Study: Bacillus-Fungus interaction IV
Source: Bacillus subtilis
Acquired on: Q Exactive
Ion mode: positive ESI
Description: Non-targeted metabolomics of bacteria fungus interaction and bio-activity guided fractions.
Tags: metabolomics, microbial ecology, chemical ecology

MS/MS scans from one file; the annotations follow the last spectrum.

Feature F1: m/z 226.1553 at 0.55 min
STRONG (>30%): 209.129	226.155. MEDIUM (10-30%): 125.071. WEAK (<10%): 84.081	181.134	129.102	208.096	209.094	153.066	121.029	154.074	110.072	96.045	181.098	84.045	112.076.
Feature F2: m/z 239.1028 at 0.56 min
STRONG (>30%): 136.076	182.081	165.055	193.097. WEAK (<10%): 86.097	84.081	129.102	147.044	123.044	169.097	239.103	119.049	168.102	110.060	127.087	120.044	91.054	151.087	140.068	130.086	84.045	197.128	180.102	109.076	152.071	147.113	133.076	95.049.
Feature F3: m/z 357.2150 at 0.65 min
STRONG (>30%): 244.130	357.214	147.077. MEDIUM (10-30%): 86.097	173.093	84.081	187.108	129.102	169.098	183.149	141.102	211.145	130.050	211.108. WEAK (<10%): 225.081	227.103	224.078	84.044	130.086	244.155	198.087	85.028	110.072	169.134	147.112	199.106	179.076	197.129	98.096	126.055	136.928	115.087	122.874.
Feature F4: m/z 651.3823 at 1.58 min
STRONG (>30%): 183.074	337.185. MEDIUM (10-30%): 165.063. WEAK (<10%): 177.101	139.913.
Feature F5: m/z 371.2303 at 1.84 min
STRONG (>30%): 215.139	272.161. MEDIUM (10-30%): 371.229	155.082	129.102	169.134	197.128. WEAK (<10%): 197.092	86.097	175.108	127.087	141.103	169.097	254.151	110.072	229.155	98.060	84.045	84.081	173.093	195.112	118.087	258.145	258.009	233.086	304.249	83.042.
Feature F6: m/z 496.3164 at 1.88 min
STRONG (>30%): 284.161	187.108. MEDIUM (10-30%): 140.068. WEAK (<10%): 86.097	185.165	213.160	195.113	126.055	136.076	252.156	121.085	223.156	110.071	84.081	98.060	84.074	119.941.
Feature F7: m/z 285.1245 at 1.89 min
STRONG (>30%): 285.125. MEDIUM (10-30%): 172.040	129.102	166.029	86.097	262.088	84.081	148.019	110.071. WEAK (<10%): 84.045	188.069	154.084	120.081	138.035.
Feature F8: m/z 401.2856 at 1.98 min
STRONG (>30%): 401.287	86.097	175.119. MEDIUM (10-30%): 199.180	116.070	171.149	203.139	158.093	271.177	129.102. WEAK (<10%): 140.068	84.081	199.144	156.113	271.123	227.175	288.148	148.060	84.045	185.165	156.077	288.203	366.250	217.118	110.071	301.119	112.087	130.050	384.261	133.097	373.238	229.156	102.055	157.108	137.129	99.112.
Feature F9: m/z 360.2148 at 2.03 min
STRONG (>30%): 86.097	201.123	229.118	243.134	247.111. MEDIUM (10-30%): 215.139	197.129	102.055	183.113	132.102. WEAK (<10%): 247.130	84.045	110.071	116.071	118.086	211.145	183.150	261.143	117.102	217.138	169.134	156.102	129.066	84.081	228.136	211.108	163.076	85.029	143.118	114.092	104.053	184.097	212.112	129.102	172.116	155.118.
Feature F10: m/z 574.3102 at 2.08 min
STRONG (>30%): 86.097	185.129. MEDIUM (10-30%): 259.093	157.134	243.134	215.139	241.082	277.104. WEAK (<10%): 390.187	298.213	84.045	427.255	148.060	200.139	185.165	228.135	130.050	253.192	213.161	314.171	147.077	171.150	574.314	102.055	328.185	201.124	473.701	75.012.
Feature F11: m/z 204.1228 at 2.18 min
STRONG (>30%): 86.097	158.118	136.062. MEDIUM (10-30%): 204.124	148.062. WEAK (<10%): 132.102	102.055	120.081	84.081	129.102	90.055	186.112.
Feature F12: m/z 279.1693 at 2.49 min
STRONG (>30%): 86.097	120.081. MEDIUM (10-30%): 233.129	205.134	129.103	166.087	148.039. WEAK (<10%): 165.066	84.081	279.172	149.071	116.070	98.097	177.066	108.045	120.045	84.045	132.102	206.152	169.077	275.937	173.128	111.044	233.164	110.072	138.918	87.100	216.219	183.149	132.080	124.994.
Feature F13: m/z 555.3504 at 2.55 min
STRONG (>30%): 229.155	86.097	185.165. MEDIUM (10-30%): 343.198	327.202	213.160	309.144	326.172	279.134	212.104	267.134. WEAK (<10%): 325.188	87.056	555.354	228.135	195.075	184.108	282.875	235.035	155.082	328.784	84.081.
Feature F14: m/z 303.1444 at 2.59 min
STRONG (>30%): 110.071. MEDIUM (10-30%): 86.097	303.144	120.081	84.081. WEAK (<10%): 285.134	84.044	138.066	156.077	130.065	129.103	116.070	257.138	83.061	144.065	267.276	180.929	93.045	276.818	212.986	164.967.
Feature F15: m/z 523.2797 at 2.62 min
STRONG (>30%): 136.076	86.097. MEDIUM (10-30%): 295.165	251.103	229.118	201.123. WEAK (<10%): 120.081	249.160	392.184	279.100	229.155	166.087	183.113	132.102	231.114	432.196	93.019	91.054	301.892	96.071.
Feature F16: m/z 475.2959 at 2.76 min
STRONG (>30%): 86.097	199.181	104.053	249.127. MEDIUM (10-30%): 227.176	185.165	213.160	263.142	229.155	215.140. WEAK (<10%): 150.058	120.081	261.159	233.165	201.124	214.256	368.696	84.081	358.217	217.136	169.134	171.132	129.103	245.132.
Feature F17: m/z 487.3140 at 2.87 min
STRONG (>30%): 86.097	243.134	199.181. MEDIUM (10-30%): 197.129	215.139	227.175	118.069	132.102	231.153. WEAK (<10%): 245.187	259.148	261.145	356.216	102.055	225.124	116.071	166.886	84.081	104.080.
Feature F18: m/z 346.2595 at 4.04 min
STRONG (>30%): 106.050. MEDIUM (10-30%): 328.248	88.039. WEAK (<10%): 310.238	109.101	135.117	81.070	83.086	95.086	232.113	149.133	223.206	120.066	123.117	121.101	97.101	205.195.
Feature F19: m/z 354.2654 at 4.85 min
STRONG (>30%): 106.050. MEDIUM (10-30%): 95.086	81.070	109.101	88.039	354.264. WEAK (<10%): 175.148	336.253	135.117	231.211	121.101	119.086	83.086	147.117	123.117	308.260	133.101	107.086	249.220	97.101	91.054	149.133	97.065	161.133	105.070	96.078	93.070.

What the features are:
F1 (226.1553): C11H20N3O2+; most likely C11H19N3O2 as [M+H]+. No structure assigned. Class: Carboxylic acids and derivatives.
Possible structures for C11H19N3O2 [M+H]+ (probability): NCCCCC1NC(=O)C2CCCN2C1=O 0.40 | none of these 0.60
Peak assignments: m/z 226.155 precursor | m/z 209.129 C11H17N2O2+ (loss of NH3) | m/z 181.134 C10H17N2O+ (loss of CH3NO) | m/z 125.071 C6H9N2O+ | m/z 84.081 C5H10N+
F2 (239.1028): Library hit: Gly-Tyr; C11H14N2O4; [M+H]+; NCC(=O)NC(Cc1ccc(O)cc1)C(=O)O. Compound class: Carboxylic acids and derivatives.
Peak assignments: m/z 239.103 precursor | m/z 193.097 C10H13N2O2+ (loss of CH2O2) | m/z 182.081 C9H12NO3+ (piece *NC(Cc1ccc(O)cc1)C(=O)O) | m/z 165.055 C9H9O3+ (piece *C(Cc1ccc(O)cc1)C(=O)O) | m/z 147.044 C9H7O2+ (loss of C2H8N2O2) | m/z 136.076 C8H10NO+ tyrosine immonium | m/z 123.044 C7H7O2+ | m/z 119.049 C8H7O+ | m/z 91.054 C7H7+ benzyl/tropylium
F3 (357.2150): C16H29N4O5+; most likely C16H28N4O5 as [M+H]+. No structure assigned.
Possible structures for C16H28N4O5 [M+H]+ (probability): Leu-Pro-Gln, CC(C)CC(N)C(=O)N1CCCC1C(=O)NC(CCC(N)=O)C(=O)O 0.18 | Ile-Pro-Gln, CCC(C)C(N)C(=O)N1CCCC1C(=O)NC(CCC(N)=O)C(=O)O 0.15 | none of these 0.67
Peak assignments: m/z 357.214 precursor | m/z 244.155 C12H22NO4+ | m/z 244.130 C10H18N3O4+ | m/z 227.103 C10H15N2O4+ | m/z 211.145 C11H19N2O2+ | m/z 211.108 C10H15N2O3+ | m/z 198.087 C8H12N3O3+ | m/z 187.108 C8H15N2O3+ | m/z 183.149 C10H19N2O+ | m/z 173.093 C7H13N2O3+ | m/z 169.134 C9H17N2O+ | m/z 169.098 C8H13N2O2+ | m/z 147.112 C6H15N2O2+ | m/z 147.077 C5H11N2O3+ | m/z 141.102 C7H13N2O+ | m/z 130.086 C6H12NO2+ | m/z 130.050 C5H8NO3+ | m/z 129.102 C6H13N2O+ | m/z 110.072 C5H8N3+ | m/z 86.097 C5H12N+ | m/z 85.028 C4H5O2+ | m/z 84.081 C5H10N+ | m/z 84.044 C4H6NO+
F4 (651.3823): Unknown.
F5 (371.2303): C17H31N4O5+; most likely C17H30N4O5 as [M+H]+. No structure assigned. Class: Polypeptides.
Possible structures for C17H30N4O5 [M+H]+ (probability): CC(C)C(N)C(=O)NCC(=O)N1CCCC1C(=O)NC(C(=O)O)C(C)C (in silico) 0.13 | CC(C)C(N)C(=O)N1CCCC1C(=O)NCC(=O)NC(C(=O)O)C(C)C 0.12 | none of these 0.75
Peak assignments: m/z 371.229 precursor | m/z 272.161 C12H22N3O4+ (loss of C5H9NO) | m/z 254.151 C12H20N3O3+ | m/z 215.139 C10H19N2O3+ | m/z 197.128 C10H17N2O2+ | m/z 197.092 C9H13N2O3+ | m/z 175.108 C7H15N2O3+ | m/z 169.134 C9H17N2O+ | m/z 169.097 C8H13N2O2+ | m/z 155.082 C7H11N2O2+ | m/z 141.103 C7H13N2O+ | m/z 129.102 C6H13N2O+ | m/z 127.087 C6H11N2O+ | m/z 86.097 C5H12N+
F6 (496.3164): Not annotated.
F7 (285.1245): Composition C11H22N2NaO3S+; not identified further. Class: Carboxylic acids and derivatives. Possibly formed in the source.
Peak assignments: m/z 285.125 precursor | m/z 172.040 C5H11NNaO2S+ | m/z 166.029 C6H9NNaOS+ | m/z 154.084 C6H13NNaO2+ | m/z 129.102 C6H13N2O+ | m/z 120.081 C8H10N+ | m/z 86.097 C5H12N+ | m/z 84.081 C5H10N+ | m/z 84.045 C4H6NO+
F8 (401.2856): C18H37N6O4+; most likely C18H36N6O4 as [M+H]+. No structure assigned. Class: Polypeptides.
Peak assignments: m/z 401.287 precursor | m/z 384.261 C18H34N5O4+ (loss of NH3) | m/z 366.250 C18H32N5O3+ (loss of H2O + NH3) | m/z 288.203 C12H26N5O3+ | m/z 271.177 C12H23N4O3+ | m/z 229.156 C11H21N2O3+ | m/z 227.175 C12H23N2O2+ | m/z 217.118 C9H17N2O4+ | m/z 203.139 C9H19N2O3+ | m/z 199.180 C11H23N2O+ | m/z 199.144 C10H19N2O2+ | m/z 185.165 C10H21N2O+ | m/z 175.119 C6H15N4O2+ | m/z 171.149 C9H19N2O+ | m/z 158.093 C6H12N3O2+ | m/z 156.113 C7H14N3O+ | m/z 156.077 C6H10N3O2+ | m/z 148.060 C5H10NO4+ | m/z 133.097 C5H13N2O2+ | m/z 130.050 C5H8NO3+ | m/z 129.102 C6H13N2O+ | m/z 116.070 C5H10NO2+ | m/z 112.087 C5H10N3+ | m/z 110.071 C5H8N3+ | m/z 86.097 C5H12N+ | m/z 84.081 C5H10N+ | m/z 84.045 C4H6NO+
F9 (360.2148): C16H30N3O6+; most likely C16H29N3O6 as [M+H]+. No structure assigned.
Peak assignments: m/z 243.134 C11H19N2O4+ | m/z 229.118 C10H17N2O4+ | m/z 215.139 C10H19N2O3+ | m/z 211.145 C11H19N2O2+ | m/z 201.123 C9H17N2O3+ | m/z 197.129 C10H17N2O2+ | m/z 183.150 C10H19N2O+ | m/z 183.113 C9H15N2O2+ | m/z 132.102 C6H14NO2+ | m/z 118.086 C5H12NO2+ | m/z 116.071 C5H10NO2+ | m/z 110.071 C5H8N3+ | m/z 102.055 C4H8NO2+ | m/z 86.097 C5H12N+ | m/z 84.045 C4H6NO+
F10 (574.3102): C25H44N5O10+; most likely C25H43N5O10 as [M+H]+. No structure assigned.
Peak assignments: m/z 574.314 precursor | m/z 390.187 C16H28N3O8+ | m/z 298.213 C15H28N3O3+ | m/z 277.104 C10H17N2O7+ | m/z 259.093 C10H15N2O6+ | m/z 253.192 C14H25N2O2+ | m/z 243.134 C11H19N2O4+ | m/z 241.082 C10H13N2O5+ | m/z 228.135 C10H18N3O3+ | m/z 215.139 C10H19N2O3+ | m/z 213.161 C11H21N2O2+ | m/z 200.139 C9H18N3O2+ | m/z 185.165 C10H21N2O+ | m/z 185.129 C9H17N2O2+ | m/z 157.134 C8H17N2O+ | m/z 148.060 C5H10NO4+ | m/z 130.050 C5H8NO3+ | m/z 86.097 C5H12N+ | m/z 84.045 C4H6NO+
F11 (204.1228): Composition C9H18NO4+; not identified further. Class: Carboxylic acids and derivatives.
Peak assignments: m/z 204.124 precursor | m/z 158.118 C8H16NO2+ (loss of CH2O2) | m/z 132.102 C6H14NO2+ (loss of C3H4O2) | m/z 86.097 C5H12N+
F12 (279.1693): [M+H]+ of C15H22N2O3. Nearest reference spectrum H-Leu-Phe-OH, CC(C)CC(N)C(=O)NC(Cc1ccccc1)C(=O)O; the fit is partial, so an isomer is as likely. Compound class: Carboxylic acids and derivatives.
Peak assignments: m/z 279.172 precursor | m/z 166.087 C9H12NO2+ | m/z 132.102 C6H14NO2+ | m/z 132.080 C9H10N+ | m/z 129.103 C6H13N2O+ | m/z 120.081 C8H10N+ | m/z 116.070 C5H10NO2+ | m/z 86.097 C5H12N+ | m/z 84.081 C5H10N+ | m/z 84.045 C4H6NO+
F13 (555.3504): C26H47N6O7+; most likely C26H46N6O7 as [M+H]+. No structure assigned. Class: Polypeptides.
Peak assignments: m/z 555.354 precursor | m/z 343.198 C15H27N4O5+ | m/z 327.202 C15H27N4O4+ | m/z 326.172 C15H24N3O5+ | m/z 325.188 C15H25N4O4+ | m/z 309.144 C15H21N2O5+ | m/z 279.134 C14H19N2O4+ | m/z 267.134 C13H19N2O4+ | m/z 235.035 C10H7N2O5+ | m/z 229.155 C11H21N2O3+ | m/z 228.135 C10H18N3O3+ | m/z 213.160 C11H21N2O2+ | m/z 212.104 C9H14N3O3+ | m/z 185.165 C10H21N2O+ | m/z 184.108 C8H14N3O2+ | m/z 155.082 C7H11N2O2+ | m/z 87.056 C3H7N2O+ | m/z 86.097 C5H12N+ | m/z 84.081 C5H10N+
F14 (303.1444): Composition C15H19N4O3+; not identified further. Class: Carboxylic acids and derivatives.
Peak assignments: m/z 303.144 precursor | m/z 285.134 C15H17N4O2+ (loss of H2O) | m/z 156.077 C6H10N3O2+ | m/z 138.066 C6H8N3O+ | m/z 130.065 C9H8N+ | m/z 129.103 C6H13N2O+ | m/z 120.081 C8H10N+ | m/z 116.070 C5H10NO2+ | m/z 110.071 C5H8N3+ | m/z 86.097 C5H12N+ | m/z 84.081 C5H10N+ | m/z 84.044 C4H6NO+
F15 (523.2797): C25H39N4O8+; most likely C25H38N4O8 as [M+H]+. No structure assigned. Class: Polypeptides.
Peak assignments: m/z 295.165 C15H23N2O4+ | m/z 251.103 C12H15N2O4+ | m/z 249.160 C14H21N2O2+ | m/z 229.155 C11H21N2O3+ | m/z 229.118 C10H17N2O4+ | m/z 201.123 C9H17N2O3+ | m/z 136.076 C8H10NO+ | m/z 120.081 C8H10N+ | m/z 86.097 C5H12N+
F16 (475.2959): C22H43N4O5S+; most likely C22H42N4O5S as [M+H]+. No structure assigned.
Peak assignments: m/z 263.142 C11H23N2O3S+ | m/z 261.159 C15H21N2O2+ | m/z 233.165 C14H21N2O+ | m/z 229.155 C11H21N2O3+ | m/z 227.176 C12H23N2O2+ | m/z 215.140 C10H19N2O3+ | m/z 213.160 C11H21N2O2+ | m/z 199.181 C11H23N2O+ | m/z 185.165 C10H21N2O+ | m/z 150.058 C5H12NO2S+ | m/z 120.081 C8H10N+ | m/z 104.053 C4H10NS+ | m/z 86.097 C5H12N+
F17 (487.3140): C23H43N4O7+; most likely C23H42N4O7 as [M+H]+. No structure assigned.
Peak assignments: m/z 261.145 C11H21N2O5+ | m/z 259.148 C20H19+ | m/z 245.187 C12H25N2O3+ | m/z 243.134 C11H19N2O4+ | m/z 227.175 C12H23N2O2+ | m/z 225.124 C11H17N2O3+ | m/z 215.139 C10H19N2O3+ | m/z 199.181 C11H23N2O+ | m/z 197.129 C10H17N2O2+ | m/z 132.102 C6H14NO2+ | m/z 116.071 C5H10NO2+ | m/z 102.055 C4H8NO2+ | m/z 86.097 C5H12N+
F18 (346.2595): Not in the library, but it fragments like 3-hydroxylauroyl serine (CCCCCCCCCC(O)CC(=O)NC(CO)C(=O)O) offset by +42.0470 = +C3H6. That gives C18H35NO5 ([M+H]+). Suggests C3H6 more (longer chain). The formula is firmer than the structure.
Peak assignments: m/z 328.248 C18H34NO4+ (loss of H2O) | m/z 310.238 C18H32NO3+ (loss of 2 H2O) | m/z 223.206 C15H27O+ | m/z 205.195 C15H25+ | m/z 149.133 C11H17+ | m/z 135.117 C10H15+ | m/z 123.117 C9H15+ | m/z 121.101 C9H13+ | m/z 109.101 C8H13+ | m/z 106.050 C3H8NO3+ | m/z 97.101 C7H13+ | m/z 95.086 C7H11+ | m/z 88.039 C3H6NO2+ | m/z 83.086 C6H11+ | m/z 81.070 C6H9+
F19 (354.2654): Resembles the [M+H]+ spectrum of FA 18:2 amide of serine (m/z 368.2795); the precursor differs by -CH2. That gives C20H35NO4 ([M+H]+). Suggests one CH2 fewer (demethylated form or lower homolog). Treat the relationship as a lead only.
Peak assignments: m/z 354.264 precursor | m/z 336.253 C20H34NO3+ (loss of H2O) | m/z 249.220 C17H29O+ | m/z 231.211 C17H27+ | m/z 175.148 C13H19+ | m/z 161.133 C12H17+ | m/z 149.133 C11H17+ | m/z 147.117 C11H15+ | m/z 135.117 C10H15+ | m/z 133.101 C10H13+ | m/z 123.117 C9H15+ | m/z 121.101 C9H13+ | m/z 119.086 C9H11+ | m/z 109.101 C8H13+ | m/z 107.086 C8H11+ | m/z 106.050 C3H8NO3+ | m/z 105.070 C8H9+ | m/z 97.101 C7H13+ | m/z 97.065 C6H9O+ | m/z 95.086 C7H11+ | m/z 93.070 C7H9+ | m/z 91.054 C7H7+ | m/z 88.039 C3H6NO2+ | m/z 83.086 C6H11+ | m/z 81.070 C6H9+
